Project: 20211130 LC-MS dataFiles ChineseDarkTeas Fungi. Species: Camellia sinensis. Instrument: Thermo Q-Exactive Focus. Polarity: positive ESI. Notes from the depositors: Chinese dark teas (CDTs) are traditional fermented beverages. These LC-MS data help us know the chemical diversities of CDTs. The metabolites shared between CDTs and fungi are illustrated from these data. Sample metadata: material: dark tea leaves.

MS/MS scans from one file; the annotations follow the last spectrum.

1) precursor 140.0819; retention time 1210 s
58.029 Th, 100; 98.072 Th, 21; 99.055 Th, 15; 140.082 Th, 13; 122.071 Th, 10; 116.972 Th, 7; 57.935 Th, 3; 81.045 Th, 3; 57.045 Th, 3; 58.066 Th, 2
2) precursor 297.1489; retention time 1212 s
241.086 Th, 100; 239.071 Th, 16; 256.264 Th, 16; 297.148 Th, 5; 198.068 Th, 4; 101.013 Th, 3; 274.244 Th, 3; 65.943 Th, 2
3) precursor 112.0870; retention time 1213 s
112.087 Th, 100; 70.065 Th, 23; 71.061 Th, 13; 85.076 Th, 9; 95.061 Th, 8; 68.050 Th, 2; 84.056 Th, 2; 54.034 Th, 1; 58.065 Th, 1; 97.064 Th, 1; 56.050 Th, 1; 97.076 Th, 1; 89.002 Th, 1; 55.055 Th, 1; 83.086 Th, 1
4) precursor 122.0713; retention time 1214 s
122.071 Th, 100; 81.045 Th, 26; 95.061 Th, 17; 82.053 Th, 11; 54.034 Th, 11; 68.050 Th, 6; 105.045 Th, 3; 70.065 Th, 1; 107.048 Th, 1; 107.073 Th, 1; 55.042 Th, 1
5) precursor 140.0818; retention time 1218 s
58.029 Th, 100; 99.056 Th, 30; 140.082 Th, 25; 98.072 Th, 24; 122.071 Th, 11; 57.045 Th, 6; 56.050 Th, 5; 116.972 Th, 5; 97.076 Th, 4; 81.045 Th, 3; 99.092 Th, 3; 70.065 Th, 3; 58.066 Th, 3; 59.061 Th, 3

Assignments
1 (140.0819): The ion is C6H10N3O+.
Peak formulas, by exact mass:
140.082 = precursor
122.071 = C6H8N3+
99.055 = C4H7N2O+
98.072 = C4H8N3+
58.029 = C2H4NO+
2 (297.1489): Best ion formula, uncertain: C19H21O3+.
Peak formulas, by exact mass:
297.148 = precursor
241.086 = C15H13O3+
239.071 = C15H11O3+
3 (112.0870): The ion is C5H10N3+.
Peak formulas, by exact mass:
112.087 = precursor
95.061 = C5H7N2+
85.076 = C4H9N2+
84.056 = C3H6N3+
71.061 = C3H7N2+
70.065 = C4H8N+
68.050 = C4H6N+
58.065 = C3H8N+
56.050 = C3H6N+
55.055 = C4H7+
54.034 = C3H4N+
4 (122.0713): The ion is C6H8N3+.
Peak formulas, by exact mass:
122.071 = precursor
105.045 = C6H5N2+
95.061 = C5H7N2+
81.045 = C4H5N2+
68.050 = C4H6N+
54.034 = C3H4N+
5 (140.0818): The ion is C6H10N3O+.
Peak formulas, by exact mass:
140.082 = precursor
122.071 = C6H8N3+
99.056 = C4H7N2O+
98.072 = C4H8N3+
58.029 = C2H4NO+
57.045 = C2H5N2+
56.050 = C3H6N+
